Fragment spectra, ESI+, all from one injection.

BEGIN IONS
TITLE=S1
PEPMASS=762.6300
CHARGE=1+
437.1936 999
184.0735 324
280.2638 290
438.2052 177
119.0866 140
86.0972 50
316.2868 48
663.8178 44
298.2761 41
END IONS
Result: Not annotated. RT = 304 s

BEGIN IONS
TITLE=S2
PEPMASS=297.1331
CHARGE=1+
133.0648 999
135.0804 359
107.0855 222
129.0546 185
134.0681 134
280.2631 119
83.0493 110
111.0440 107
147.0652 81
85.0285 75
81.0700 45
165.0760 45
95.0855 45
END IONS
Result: Tentative composition C15H21O6+. (p = 0.66). RT = 308 s.
Peak assignments: 81.0700: C6H9+ | 83.0493: C5H7O+ | 85.0285: C4H5O2+ | 95.0855: C7H11+ | 107.0855: C8H11+ | 111.0440: C6H7O2+ | 129.0546: C6H9O3+ | 133.0648: C9H9O+ | 135.0804: C9H11O+ | 147.0652: C6H11O4+ | 165.0760: C6H13O5+

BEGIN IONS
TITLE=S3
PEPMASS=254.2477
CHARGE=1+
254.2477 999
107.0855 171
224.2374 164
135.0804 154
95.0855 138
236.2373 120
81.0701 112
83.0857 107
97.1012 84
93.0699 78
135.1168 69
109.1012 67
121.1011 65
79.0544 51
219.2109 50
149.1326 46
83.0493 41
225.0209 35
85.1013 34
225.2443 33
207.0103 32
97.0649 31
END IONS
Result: Composition C16H32NO+; not identified further. (p = 0.98). RT = 308 s.
Peak assignments: 79.0544: C6H7+ | 81.0701: C6H9+ | 83.0493: C5H7O+ | 83.0857: C6H11+ | 85.1013: C6H13+ | 93.0699: C7H9+ | 95.0855: C7H11+ | 97.0649: C6H9O+ | 97.1012: C7H13+ | 107.0855: C8H11+ | 109.1012: C8H13+ | 219.2109: C16H27+ | 224.2374: C15H30N+ | 236.2373: C16H30N+ | 254.2477: C16H32NO+ (precursor)

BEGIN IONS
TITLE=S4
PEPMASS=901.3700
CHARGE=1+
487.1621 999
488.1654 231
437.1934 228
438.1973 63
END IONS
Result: No annotation. RT = 315 s

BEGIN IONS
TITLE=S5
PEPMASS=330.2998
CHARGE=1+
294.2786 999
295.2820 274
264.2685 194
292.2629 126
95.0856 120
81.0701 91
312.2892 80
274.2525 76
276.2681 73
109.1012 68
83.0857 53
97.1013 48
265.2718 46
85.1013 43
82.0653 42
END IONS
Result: Composition C19H40NO3+; not identified further. (p = 0.96). RT = 319 s.
Peak assignments: 81.0701: C6H9+ | 82.0653: C5H8N+ | 83.0857: C6H11+ | 85.1013: C6H13+ | 95.0856: C7H11+ | 97.1013: C7H13+ | 109.1012: C8H13+ | 264.2685: C18H34N+ | 276.2681: C19H34N+ | 294.2786: C19H36NO+ | 312.2892: C19H38NO2+

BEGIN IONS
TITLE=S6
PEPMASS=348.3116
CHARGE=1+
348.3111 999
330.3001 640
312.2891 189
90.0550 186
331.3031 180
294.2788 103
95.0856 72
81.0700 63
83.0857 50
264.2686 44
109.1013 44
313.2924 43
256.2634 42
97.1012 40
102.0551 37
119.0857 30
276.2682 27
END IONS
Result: Tentative composition C19H42NO4+. (p = 0.85). RT = 321 s.
Peak assignments: 81.0700: C6H9+ | 83.0857: C6H11+ | 90.0550: C3H8NO2+ | 95.0856: C7H11+ | 97.1012: C7H13+ | 102.0551: C4H8NO2+ | 109.1013: C8H13+ | 119.0857: C9H11+ | 256.2634: C16H34NO+ | 264.2686: C18H34N+ | 276.2682: C19H34N+ | 294.2788: C19H36NO+ | 312.2891: C19H38NO2+ | 330.3001: C19H40NO3+ | 348.3111: C19H42NO4+ (precursor)

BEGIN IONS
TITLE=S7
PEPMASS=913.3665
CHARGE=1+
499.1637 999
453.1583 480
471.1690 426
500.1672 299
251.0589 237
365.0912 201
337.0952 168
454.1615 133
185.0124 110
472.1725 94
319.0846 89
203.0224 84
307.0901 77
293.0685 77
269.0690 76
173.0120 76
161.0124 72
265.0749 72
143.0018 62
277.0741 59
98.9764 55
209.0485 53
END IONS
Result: Not annotated. RT = 329 s

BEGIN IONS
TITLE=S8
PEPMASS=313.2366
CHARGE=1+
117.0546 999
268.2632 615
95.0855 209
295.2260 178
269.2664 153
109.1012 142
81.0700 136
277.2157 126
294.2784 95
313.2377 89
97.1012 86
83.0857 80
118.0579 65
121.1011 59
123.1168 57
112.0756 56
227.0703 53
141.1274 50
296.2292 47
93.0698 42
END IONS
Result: Composition C18H33O4+; not identified further. (p = 0.98). RT = 336 s.
Peak assignments: 81.0700: C6H9+ | 83.0857: C6H11+ | 93.0698: C7H9+ | 95.0855: C7H11+ | 97.1012: C7H13+ | 109.1012: C8H13+ | 117.0546: C5H9O3+ | 141.1274: C9H17O+ | 277.2157: C18H29O2+ | 295.2260: C18H31O3+ | 313.2377: C18H33O4+ (precursor)

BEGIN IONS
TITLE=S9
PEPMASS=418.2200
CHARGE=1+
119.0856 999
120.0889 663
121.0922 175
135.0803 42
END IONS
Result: No annotation. RT = 339 s

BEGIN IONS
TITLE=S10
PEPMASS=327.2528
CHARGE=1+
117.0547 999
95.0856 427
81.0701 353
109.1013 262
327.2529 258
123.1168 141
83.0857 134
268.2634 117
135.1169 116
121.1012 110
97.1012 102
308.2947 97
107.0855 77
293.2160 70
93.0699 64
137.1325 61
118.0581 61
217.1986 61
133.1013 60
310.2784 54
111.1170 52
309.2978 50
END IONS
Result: Composition C19H35O4+; not identified further. (p = 0.98). RT = 347 s.
Peak assignments: 81.0701: C6H9+ | 83.0857: C6H11+ | 93.0699: C7H9+ | 95.0856: C7H11+ | 97.1012: C7H13+ | 107.0855: C8H11+ | 109.1013: C8H13+ | 111.1170: C8H15+ | 117.0547: C5H9O3+ | 133.1013: C10H13+ | 137.1325: C10H17+ | 327.2529: C19H35O4+ (precursor)

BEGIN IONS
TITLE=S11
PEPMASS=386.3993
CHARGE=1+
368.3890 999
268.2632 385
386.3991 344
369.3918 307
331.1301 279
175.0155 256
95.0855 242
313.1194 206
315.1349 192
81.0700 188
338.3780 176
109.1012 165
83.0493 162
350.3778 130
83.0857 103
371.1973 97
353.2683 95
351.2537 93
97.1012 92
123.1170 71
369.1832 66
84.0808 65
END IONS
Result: Likely formula C24H51NO2 ([M+H]+, ion C24H52NO2+). (p = 0.92). RT = 347 s.
Peak assignments: 81.0700: C6H9+ | 83.0493: C5H7O+ | 83.0857: C6H11+ | 84.0808: C5H10N+ | 95.0855: C7H11+ | 97.1012: C7H13+ | 109.1012: C8H13+ | 338.3780: C23H48N+ | 350.3778: C24H48N+ | 368.3890: C24H50NO+ | 386.3991: C24H52NO2+ (precursor)

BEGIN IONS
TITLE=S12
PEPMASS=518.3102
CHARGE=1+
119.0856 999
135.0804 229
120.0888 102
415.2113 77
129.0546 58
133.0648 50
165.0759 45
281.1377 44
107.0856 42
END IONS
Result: No annotation. RT = 349 s

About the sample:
Listed for the study as a whole: Homo sapiens, Propionibacterium acnes
Instrument: Q Exactive
Preparation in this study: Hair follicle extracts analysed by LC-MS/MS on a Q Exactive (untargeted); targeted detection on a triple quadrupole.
Study design: Hair follicle extracts were analysed to detect propimycin, a cyclic peptide potentially produced by Propionibacterium acnes in skin pores. Untargeted LC-MS was combined with targeted analysis. Samples include patient follicle extracts, colony samples, blanks and standards.
Data set: hair follicles propimycin detection
Keywords: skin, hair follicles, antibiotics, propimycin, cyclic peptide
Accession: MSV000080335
